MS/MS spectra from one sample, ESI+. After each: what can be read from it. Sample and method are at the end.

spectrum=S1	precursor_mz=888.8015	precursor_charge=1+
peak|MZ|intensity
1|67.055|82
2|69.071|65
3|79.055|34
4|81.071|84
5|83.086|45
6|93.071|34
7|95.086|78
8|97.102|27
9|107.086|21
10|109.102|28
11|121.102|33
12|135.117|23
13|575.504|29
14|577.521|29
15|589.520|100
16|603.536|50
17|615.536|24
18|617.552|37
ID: Lipid: TG 53:3 (C56H102O6, [M+NH4]+). Sum composition; the individual chains are not resolved. RT = 10.9 min Energy setting: 40.
Assigned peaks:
- 135.117 = C10H15+
- 121.102 = C9H13+
- 109.102 = C8H13+
- 107.086 = C8H11+
- 97.102 = C7H13+
- 95.086 = C7H11+
- 93.071 = C7H9+
- 83.086 = C6H11+
- 81.071 = C6H9+
- 79.055 = C6H7+
- 69.071 = C5H9+
- 67.055 = C5H7+

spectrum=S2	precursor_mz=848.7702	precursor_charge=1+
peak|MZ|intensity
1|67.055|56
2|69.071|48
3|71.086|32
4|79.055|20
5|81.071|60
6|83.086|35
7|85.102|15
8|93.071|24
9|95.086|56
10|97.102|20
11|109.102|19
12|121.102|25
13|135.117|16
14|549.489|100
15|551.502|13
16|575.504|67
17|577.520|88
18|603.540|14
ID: [M+NH4]+ of TG 50:2, C53H98O6 (rule-based lipid annotation). RT = 10.9 min Energy setting: 40.
Assigned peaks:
- 603.540 = C39H71O4+
- 135.117 = C10H15+
- 121.102 = C9H13+
- 109.102 = C8H13+
- 97.102 = C7H13+
- 95.086 = C7H11+
- 93.071 = C7H9+
- 85.102 = C6H13+
- 83.086 = C6H11+
- 81.071 = C6H9+
- 79.055 = C6H7+
- 71.086 = C5H11+
- 69.071 = C5H9+
- 67.055 = C5H7+

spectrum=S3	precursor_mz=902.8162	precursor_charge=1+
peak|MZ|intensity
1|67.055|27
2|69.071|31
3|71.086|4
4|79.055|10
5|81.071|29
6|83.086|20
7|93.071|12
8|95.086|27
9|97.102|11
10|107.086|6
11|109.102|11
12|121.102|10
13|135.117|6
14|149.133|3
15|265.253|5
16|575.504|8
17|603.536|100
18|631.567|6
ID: triacylglycerol; TG 54:3; C57H104O6; [M+NH4]+. Only the total of carbons and double bonds is known. RT = 10.9 min Energy setting: 40.
Assigned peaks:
- 135.117 = C10H15+
- 121.102 = C9H13+
- 109.102 = C8H13+
- 107.086 = C8H11+
- 97.102 = C7H13+
- 95.086 = C7H11+
- 93.071 = C7H9+
- 83.086 = C6H11+
- 81.071 = C6H9+
- 79.055 = C6H7+
- 69.071 = C5H9+
- 67.055 = C5H7+

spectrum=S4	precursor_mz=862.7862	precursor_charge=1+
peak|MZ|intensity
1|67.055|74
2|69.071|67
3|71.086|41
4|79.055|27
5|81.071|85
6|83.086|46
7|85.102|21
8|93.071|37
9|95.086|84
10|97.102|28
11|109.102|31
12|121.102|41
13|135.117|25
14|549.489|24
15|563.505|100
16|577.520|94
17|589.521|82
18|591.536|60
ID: triacylglycerol; TG 51:2; C54H100O6; [M+NH4]+. RT = 10.9 min Energy setting: 40.
Assigned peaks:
- 135.117 = C10H15+
- 121.102 = C9H13+
- 109.102 = C8H13+
- 97.102 = C7H13+
- 95.086 = C7H11+
- 93.071 = C7H9+
- 85.102 = C6H13+
- 83.086 = C6H11+
- 81.071 = C6H9+
- 79.055 = C6H7+
- 71.086 = C5H11+
- 69.071 = C5H9+
- 67.055 = C5H7+

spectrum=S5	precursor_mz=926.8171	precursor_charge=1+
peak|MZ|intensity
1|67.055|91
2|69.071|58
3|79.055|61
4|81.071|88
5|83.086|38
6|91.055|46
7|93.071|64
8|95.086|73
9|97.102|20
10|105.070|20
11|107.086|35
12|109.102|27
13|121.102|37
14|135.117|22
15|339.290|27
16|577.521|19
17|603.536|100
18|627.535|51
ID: triacylglycerol; TG 56:5; C59H104O6; [M+NH4]+. RT = 10.8 min Energy setting: 40.
Assigned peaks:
- 577.521 = C37H69O4+
- 135.117 = C10H15+
- 121.102 = C9H13+
- 109.102 = C8H13+
- 107.086 = C8H11+
- 105.070 = C8H9+
- 97.102 = C7H13+
- 95.086 = C7H11+
- 93.071 = C7H9+
- 91.055 = C7H7+
- 83.086 = C6H11+
- 81.071 = C6H9+
- 79.055 = C6H7+
- 69.071 = C5H9+
- 67.055 = C5H7+

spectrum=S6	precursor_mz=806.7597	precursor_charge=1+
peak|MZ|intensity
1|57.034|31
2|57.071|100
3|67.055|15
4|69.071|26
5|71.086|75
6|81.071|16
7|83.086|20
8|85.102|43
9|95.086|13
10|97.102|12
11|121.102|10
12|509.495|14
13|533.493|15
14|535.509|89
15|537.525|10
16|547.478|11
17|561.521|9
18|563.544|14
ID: Likely formula C51H96O5 ([M+NH4]+, ion C51H100NO5+). Likely class: Glycerolipids. RT = 10.9 min Energy setting: 40.
Assigned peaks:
- 563.544 = C37H71O3+
- 509.495 = C33H65O3+
- 121.102 = C9H13+
- 97.102 = C7H13+
- 95.086 = C7H11+
- 85.102 = C6H13+
- 83.086 = C6H11+
- 81.071 = C6H9+
- 71.086 = C5H11+
- 69.071 = C5H9+
- 67.055 = C5H7+
- 57.071 = C4H9+
- 57.034 = C3H5O+

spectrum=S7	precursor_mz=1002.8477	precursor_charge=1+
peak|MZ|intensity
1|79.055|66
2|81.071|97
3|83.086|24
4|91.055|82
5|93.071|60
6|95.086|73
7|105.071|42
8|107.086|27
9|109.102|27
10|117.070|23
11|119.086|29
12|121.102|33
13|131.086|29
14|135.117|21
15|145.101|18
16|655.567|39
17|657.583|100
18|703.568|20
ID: Lipid: TG 62:9 (C65H108O6, [M+NH4]+). RT = 10.8 min Energy setting: 40.
Assigned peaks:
- 145.101 = C11H13+
- 135.117 = C10H15+
- 131.086 = C10H11+
- 121.102 = C9H13+
- 119.086 = C9H11+
- 117.070 = C9H9+
- 109.102 = C8H13+
- 107.086 = C8H11+
- 105.071 = C8H9+
- 95.086 = C7H11+
- 93.071 = C7H9+
- 91.055 = C7H7+
- 83.086 = C6H11+
- 81.071 = C6H9+
- 79.055 = C6H7+

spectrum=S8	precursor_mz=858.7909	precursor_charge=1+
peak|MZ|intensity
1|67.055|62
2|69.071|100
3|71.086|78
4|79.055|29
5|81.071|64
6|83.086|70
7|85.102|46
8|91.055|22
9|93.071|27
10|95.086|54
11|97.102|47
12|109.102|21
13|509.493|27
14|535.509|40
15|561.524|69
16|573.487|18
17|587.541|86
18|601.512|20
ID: Composition C55H104NO5+; not identified further. RT = 10.9 min Energy setting: 40.
Assigned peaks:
- 601.512 = C38H67NO4+•
- 109.102 = C8H13+
- 97.102 = C7H13+
- 95.086 = C7H11+
- 93.071 = C7H9+
- 91.055 = C7H7+
- 85.102 = C6H13+
- 83.086 = C6H11+
- 81.071 = C6H9+
- 79.055 = C6H7+
- 71.086 = C5H11+
- 69.071 = C5H9+
- 67.055 = C5H7+

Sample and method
Sample origin: Homo sapiens
Instrument: Thermo Q Exactive HF hybrid Orbitrap
Study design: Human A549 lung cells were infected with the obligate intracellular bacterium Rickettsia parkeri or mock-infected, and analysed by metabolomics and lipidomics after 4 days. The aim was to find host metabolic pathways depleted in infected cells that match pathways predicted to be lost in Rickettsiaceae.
This injection: treatment: mock infection (DMEM only); time: 4 days; material: A549 cells; strain: A549
Data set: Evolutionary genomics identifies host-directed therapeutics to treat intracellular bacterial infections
